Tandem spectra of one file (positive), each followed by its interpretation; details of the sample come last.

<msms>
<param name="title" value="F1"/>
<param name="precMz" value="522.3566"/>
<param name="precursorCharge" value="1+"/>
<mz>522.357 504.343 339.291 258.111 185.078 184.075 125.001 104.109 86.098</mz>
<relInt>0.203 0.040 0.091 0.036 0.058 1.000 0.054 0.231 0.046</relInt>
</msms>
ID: [M+H]+ of LPC 18:1, C26H52NO7P (rule-based lipid annotation). RT 395 s.
Peak formulas, by exact mass: m/z 86.098 C5H12N+; m/z 104.109 C5H14NO+; m/z 125.001 C2H6O4P+; m/z 184.075 C5H15NO4P+; m/z 339.291 C21H39O3+ (C5H14NO4P lost); m/z 522.357 C26H53NO7P+ (precursor)

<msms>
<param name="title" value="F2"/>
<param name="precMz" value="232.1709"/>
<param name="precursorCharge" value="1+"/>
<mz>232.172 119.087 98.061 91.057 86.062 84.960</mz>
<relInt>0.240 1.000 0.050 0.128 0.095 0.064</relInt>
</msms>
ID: The ion is C15H22NO+. (p = 0.99). RT 320 s.
Peak formulas, by exact mass: m/z 86.062 C4H8NO+ (C11H14 lost); m/z 98.061 C5H8NO+ (C10H14 lost); m/z 119.087 C9H11+ (C6H11NO lost); m/z 232.172 C15H22NO+ (precursor)

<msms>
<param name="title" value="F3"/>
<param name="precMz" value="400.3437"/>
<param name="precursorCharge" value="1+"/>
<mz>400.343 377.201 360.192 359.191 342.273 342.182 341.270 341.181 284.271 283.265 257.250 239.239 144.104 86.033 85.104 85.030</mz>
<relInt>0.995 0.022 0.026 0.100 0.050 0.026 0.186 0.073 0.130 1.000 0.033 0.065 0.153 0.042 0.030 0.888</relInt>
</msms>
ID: Fragments are those of a acylcarnitine. Mass fits CAR 16:0, C23H45NO4, as [M+H]+. The spectrum gives chain length, not branching or attachment site. RT 407 s.
Peak formulas, by exact mass: m/z 85.030 C4H5O2+; m/z 144.104 C7H14NO2+; m/z 239.239 C16H31O+ (C7H15NO3 lost); m/z 283.265 C18H35O2+ (C5H11NO2 lost); m/z 400.343 C23H46NO4+ (precursor)

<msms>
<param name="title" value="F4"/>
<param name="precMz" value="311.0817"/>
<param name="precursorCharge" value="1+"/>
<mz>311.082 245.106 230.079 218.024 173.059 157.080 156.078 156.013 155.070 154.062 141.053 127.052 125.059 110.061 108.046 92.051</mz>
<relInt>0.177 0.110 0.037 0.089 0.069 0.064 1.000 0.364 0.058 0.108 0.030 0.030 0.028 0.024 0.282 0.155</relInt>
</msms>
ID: The ion is C12H15N4O4S+. Likely class: Benzene and substituted derivatives. (p = 1.00). RT 229 s.
Peak formulas, by exact mass: m/z 92.051 C6H6N+; m/z 108.046 C6H6NO+; m/z 154.062 C6H8N3O2+ (C6H7NO2S lost); m/z 156.013 C6H6NO2S+ (C6H9N3O2 lost); m/z 156.078 C6H10N3O2+ (C6H5NO2S lost); m/z 218.024 C6H8N3O4S+ (C6H7N lost); m/z 245.106 C12H13N4O2+ (H2O2S lost); m/z 311.082 C12H15N4O4S+ (precursor)

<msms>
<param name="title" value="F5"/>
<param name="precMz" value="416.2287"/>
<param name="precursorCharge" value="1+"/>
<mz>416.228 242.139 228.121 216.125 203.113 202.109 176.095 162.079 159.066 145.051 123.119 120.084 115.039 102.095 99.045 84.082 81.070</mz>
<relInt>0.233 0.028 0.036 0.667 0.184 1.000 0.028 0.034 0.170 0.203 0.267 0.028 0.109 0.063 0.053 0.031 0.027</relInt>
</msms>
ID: Likely formula C20H33NO8 ([M+H]+, ion C20H34NO8+). (p = 0.94). RT 175 s.
Peak formulas, by exact mass: m/z 99.045 C5H7O2+; m/z 115.039 C5H7O3+; m/z 123.119 C9H15+; m/z 145.051 C6H9O4+; m/z 202.109 C9H16NO4+; m/z 216.125 C10H18NO4+; m/z 416.228 C20H34NO8+ (precursor)

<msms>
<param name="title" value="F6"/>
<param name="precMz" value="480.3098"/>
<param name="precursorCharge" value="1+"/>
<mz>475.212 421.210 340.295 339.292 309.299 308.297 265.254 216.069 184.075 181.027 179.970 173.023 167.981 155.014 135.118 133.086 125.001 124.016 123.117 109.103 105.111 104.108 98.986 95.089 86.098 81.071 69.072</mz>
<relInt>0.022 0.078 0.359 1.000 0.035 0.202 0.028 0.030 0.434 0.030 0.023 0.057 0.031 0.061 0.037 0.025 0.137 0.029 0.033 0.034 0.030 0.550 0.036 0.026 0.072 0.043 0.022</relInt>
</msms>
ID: The ion is C23H47NO7P+. Likely class: Glycerophospholipids. (p = 1.00). RT 394 s.
Peak formulas, by exact mass: m/z 81.071 C6H9+; m/z 86.098 C5H12N+; m/z 104.108 C5H14NO+; m/z 125.001 C2H6O4P+; m/z 173.023 C3H10O6P+; m/z 184.075 C5H15NO4P+; m/z 308.297 C20H38NO+ (C3H9O6P lost); m/z 339.292 C21H39O3+ (C2H8NO4P lost)

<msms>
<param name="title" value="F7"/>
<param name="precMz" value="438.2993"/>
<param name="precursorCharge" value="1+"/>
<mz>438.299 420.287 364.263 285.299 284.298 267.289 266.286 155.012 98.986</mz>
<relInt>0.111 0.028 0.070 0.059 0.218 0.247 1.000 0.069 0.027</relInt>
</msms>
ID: Lipid LPE O-16:1 (C21H44NO6P, [M+H]+), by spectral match. The chain is known only by its carbons and double bonds. (ether lysophosphatidylethanolamine). RT 392 s.
Peak formulas, by exact mass: m/z 98.986 H4O4P+; m/z 155.012 C3H8O5P+; m/z 266.286 C18H36N+ (C3H9O6P lost); m/z 284.298 C18H38NO+ (C3H7O5P lost); m/z 364.263 C18H39NO4P+ (C3H6O2 lost); m/z 438.299 C21H45NO6P+ (precursor)

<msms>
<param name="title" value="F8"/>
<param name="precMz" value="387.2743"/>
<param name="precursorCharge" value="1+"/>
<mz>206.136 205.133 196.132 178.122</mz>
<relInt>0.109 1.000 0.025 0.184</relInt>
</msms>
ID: The ion is C20H36N4NaO2+. (p = 0.98). RT 218 s.
Peak formulas, by exact mass: m/z 178.122 C9H17NNaO+; m/z 205.133 C10H18N2NaO+ (C10H18N2O lost)

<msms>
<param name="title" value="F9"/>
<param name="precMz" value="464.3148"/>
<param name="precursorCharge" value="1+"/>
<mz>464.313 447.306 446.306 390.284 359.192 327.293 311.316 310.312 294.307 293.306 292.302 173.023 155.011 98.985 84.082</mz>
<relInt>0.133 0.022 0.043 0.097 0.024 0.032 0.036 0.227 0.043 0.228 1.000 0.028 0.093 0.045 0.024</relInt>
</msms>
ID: [M+H]+ of LPE O-18:2, C23H46NO6P; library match, given at the level the spectrum supports. Compound class: ether lysophosphatidylethanolamine. RT 404 s.
Peak formulas, by exact mass: m/z 155.011 C3H8O5P+; m/z 173.023 C3H10O6P+; m/z 292.302 C20H38N+ (C3H9O6P lost); m/z 310.312 C20H40NO+ (C3H7O5P lost); m/z 446.306 C23H45NO5P+ (H2O lost); m/z 464.313 C23H47NO6P+ (precursor)

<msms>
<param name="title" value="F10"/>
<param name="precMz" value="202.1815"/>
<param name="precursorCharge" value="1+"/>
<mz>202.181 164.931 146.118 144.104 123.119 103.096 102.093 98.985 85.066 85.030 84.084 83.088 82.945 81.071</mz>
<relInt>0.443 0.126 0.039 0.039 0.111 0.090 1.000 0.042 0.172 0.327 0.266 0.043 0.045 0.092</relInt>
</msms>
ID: C11H23NO2, [M+H]+: 4-Hydroxy-1-(2-hydroxyethyl)-2,2,6,6-tetramethylpiperidine or an isomer (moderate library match). CC1(C)CC(O)CC(C)(C)N1CCO. RT 19 s.
Peak formulas, by exact mass: m/z 81.071 C6H9+ (C5H15NO2 lost); m/z 85.066 C5H9O+ (C6H15NO lost); m/z 102.093 C5H12NO+ (C6H12O lost); m/z 123.119 C9H15+ (C2H9NO2 lost); m/z 202.181 C11H24NO2+ (precursor)

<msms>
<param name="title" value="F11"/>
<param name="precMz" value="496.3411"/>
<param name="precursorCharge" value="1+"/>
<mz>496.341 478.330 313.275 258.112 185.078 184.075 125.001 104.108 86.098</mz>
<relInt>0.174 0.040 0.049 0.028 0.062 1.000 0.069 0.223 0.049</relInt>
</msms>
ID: LPC 16:0, C24H50NO7P, [M+H]+; lysophosphatidylcholine by its class-specific fragments. RT 385 s.
Peak formulas, by exact mass: m/z 86.098 C5H12N+; m/z 104.108 C5H14NO+; m/z 125.001 C2H6O4P+; m/z 184.075 C5H15NO4P+; m/z 496.341 C24H51NO7P+ (precursor)

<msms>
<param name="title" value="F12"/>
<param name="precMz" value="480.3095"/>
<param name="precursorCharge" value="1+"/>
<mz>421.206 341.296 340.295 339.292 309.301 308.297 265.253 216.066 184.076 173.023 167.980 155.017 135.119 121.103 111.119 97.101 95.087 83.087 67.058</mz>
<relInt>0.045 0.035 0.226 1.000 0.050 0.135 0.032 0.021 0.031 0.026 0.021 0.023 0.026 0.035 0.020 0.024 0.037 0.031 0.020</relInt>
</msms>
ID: Lipid: LPE 18:1 (C23H46NO7P, [M+H]+). RT 392 s.
Peak formulas, by exact mass: m/z 308.297 C20H38NO+ (C3H9O6P lost); m/z 339.292 C21H39O3+ (C2H8NO4P lost)

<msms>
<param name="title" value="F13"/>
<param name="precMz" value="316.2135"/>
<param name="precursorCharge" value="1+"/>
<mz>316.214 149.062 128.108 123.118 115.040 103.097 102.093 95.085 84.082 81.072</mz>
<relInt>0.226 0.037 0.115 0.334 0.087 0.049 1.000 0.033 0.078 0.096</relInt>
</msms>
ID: Likely formula C16H29NO5 ([M+H]+, ion C16H30NO5+). Likely class: Fatty Acyls. (p = 0.91). RT 136 s.
Peak formulas, by exact mass: m/z 81.072 C6H9+; m/z 84.082 C5H10N+; m/z 102.093 C5H12NO+; m/z 115.040 C5H7O3+; m/z 123.118 C9H15+ (C7H15NO5 lost); m/z 128.108 C7H14NO+ (C9H16O4 lost); m/z 316.214 C16H30NO5+ (precursor)
Possible structures for C16H29NO5 [M+H]+ (probability): COC(=O)CCC(=O)OCCN1C(C)(C)CC(O)CC1(C)C (0.11); CC1(C)CC(OC(=O)CCCC(=O)O)CC(C)(C)N1CCO (in silico) (0.03); COC(=O)CCC(=O)OC1CC(C)(C)N(CCO)C(C)(C)C1 (in silico) (0.03); none of these (0.83)

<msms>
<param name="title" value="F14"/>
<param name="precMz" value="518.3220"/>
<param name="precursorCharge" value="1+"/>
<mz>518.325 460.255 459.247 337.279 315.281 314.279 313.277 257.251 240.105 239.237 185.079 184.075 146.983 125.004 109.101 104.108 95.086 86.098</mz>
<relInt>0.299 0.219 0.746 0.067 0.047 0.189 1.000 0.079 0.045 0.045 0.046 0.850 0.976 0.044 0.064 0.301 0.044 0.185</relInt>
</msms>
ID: [M+Na]+ of C24H50NO7P. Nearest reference: LPC 16:0; the fit is partial. Compound class: lysophosphatidylcholine. RT 381 s.
Peak formulas, by exact mass: m/z 86.098 C5H12N+; m/z 95.086 C7H11+; m/z 104.108 C5H14NO+; m/z 109.101 C8H13+; m/z 146.983 C2H5NaO4P+; m/z 313.277 C19H37O3+; m/z 518.325 C24H50NNaO7P+ (precursor)

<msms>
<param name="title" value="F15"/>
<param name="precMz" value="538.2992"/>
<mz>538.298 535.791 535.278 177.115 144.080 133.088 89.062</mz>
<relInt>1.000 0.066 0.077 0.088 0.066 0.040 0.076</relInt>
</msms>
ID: No annotation. RT 236 s.

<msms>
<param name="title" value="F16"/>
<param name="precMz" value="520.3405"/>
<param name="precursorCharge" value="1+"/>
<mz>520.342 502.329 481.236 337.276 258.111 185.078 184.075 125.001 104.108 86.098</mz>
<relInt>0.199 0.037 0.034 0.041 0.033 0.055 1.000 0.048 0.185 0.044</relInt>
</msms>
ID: lysophosphatidylcholine; LPC 18:2; C26H50NO7P; [M+H]+. Double-bond position and branching are not determined. RT 374 s.
Peak formulas, by exact mass: m/z 86.098 C5H12N+; m/z 104.108 C5H14NO+; m/z 125.001 C2H6O4P+; m/z 184.075 C5H15NO4P+; m/z 337.276 C21H37O3+ (C5H14NO4P lost); m/z 520.342 C26H51NO7P+ (precursor)

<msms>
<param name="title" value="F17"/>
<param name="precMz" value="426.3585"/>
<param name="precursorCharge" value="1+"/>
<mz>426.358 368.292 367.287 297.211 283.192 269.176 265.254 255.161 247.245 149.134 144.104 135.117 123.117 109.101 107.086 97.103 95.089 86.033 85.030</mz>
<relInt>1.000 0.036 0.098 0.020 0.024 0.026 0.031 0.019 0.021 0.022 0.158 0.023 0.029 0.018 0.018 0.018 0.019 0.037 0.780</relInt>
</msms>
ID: [M+H]+ of CAR 18:1, C25H47NO4; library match, given at the level the spectrum supports. Compound class: acylcarnitine. RT 417 s.
Peak formulas, by exact mass: m/z 85.030 C4H5O2+; m/z 144.104 C7H14NO2+; m/z 247.245 C18H31+ (C7H17NO4 lost); m/z 255.161 C14H23O4+ (C11H25N lost); m/z 265.254 C18H33O+ (C7H15NO3 lost); m/z 269.176 C15H25O4+ (C10H23N lost); m/z 283.192 C16H27O4+ (C9H21N lost); m/z 367.287 C22H39O4+ (C3H9N lost); m/z 426.358 C25H48NO4+ (precursor)

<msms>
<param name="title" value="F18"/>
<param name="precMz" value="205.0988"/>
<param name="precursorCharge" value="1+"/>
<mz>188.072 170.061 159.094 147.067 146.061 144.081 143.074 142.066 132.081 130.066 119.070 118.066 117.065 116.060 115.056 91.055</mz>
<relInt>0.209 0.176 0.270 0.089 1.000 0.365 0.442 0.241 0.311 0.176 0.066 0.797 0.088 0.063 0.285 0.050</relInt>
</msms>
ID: C11H12N2O2, seen as [M+H]+. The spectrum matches Tryptophan, NC(Cc1c[nH]c2ccccc12)C(=O)O (MSI level 2). (Organoheterocyclic compounds / Indoles and derivatives). RT 49 s.
Peak formulas, by exact mass: m/z 91.055 C7H7+ (C4H6N2O2 lost); m/z 115.056 C9H7+ (C2H6N2O2 lost); m/z 118.066 C8H8N+ (piece *c1c[nH]c2ccccc12); m/z 130.066 C9H8N+ indolylmethyl (quinolinium); m/z 132.081 C9H10N+ (piece *Cc1c[nH]c2ccccc12); m/z 142.066 C10H8N+ (CH5NO2 lost); m/z 143.074 C10H9N+•; m/z 146.061 C9H8NO+ (C2H5NO lost); m/z 159.094 C10H11N2+ tryptophan immonium; m/z 170.061 C11H8NO+ (H2O + NH3 lost); m/z 188.072 C11H10NO2+ (NH3 lost)

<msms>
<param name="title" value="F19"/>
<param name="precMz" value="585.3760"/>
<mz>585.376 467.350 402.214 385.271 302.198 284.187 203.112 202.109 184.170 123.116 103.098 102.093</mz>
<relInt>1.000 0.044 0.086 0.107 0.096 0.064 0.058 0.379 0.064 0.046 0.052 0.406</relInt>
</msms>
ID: Not annotated. RT 158 s.

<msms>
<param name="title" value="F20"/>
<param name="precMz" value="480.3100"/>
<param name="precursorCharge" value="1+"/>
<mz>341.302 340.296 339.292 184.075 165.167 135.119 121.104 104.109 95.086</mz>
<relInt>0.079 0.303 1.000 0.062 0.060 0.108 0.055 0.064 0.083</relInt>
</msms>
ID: The ion is C23H47NO7P+. Likely class: Glycerophospholipids. (p = 1.00). RT 388 s.
Peak formulas, by exact mass: m/z 95.086 C7H11+; m/z 104.109 C5H14NO+; m/z 135.119 C10H15+; m/z 184.075 C5H15NO4P+; m/z 339.292 C21H39O3+ (C2H8NO4P lost)

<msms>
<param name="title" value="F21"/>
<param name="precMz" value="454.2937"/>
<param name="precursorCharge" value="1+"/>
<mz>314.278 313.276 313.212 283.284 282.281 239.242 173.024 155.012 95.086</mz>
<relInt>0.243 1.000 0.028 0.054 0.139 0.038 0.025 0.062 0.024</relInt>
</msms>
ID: lysophosphatidylethanolamine; LPE 16:0; C21H44NO7P; [M+H]+. The spectrum gives chain length, not branching or attachment site. RT 382 s.
Peak formulas, by exact mass: m/z 155.012 C3H8O5P+; m/z 282.281 C18H36NO+ (C3H9O6P lost); m/z 313.276 C19H37O3+ (C2H8NO4P lost)

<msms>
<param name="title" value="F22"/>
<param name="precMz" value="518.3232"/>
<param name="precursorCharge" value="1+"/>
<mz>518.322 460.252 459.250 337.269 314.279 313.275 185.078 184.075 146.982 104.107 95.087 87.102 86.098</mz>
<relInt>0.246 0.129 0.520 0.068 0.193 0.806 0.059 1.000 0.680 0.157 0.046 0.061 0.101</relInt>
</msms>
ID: The ion is C24H50NNaO7P+. Likely class: Glycerophospholipids. (p = 1.00). RT 379 s.
Peak formulas, by exact mass: m/z 95.087 C7H11+; m/z 146.982 C2H5NaO4P+; m/z 313.275 C19H37O3+; m/z 459.250 C21H41NaO7P+ (C3H9N lost); m/z 518.322 C24H50NNaO7P+ (precursor)

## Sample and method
Organism: Mus musculus
Instrument: impact
Preparation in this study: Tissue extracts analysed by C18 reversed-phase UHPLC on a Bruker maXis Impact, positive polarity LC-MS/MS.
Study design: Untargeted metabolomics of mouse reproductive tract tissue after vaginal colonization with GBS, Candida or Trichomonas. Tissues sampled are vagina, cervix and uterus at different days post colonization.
Method: C18 RP-UHPLC positive maXis Impact
Treatment: Trichomonas colonization
Material: cervix
Keywords: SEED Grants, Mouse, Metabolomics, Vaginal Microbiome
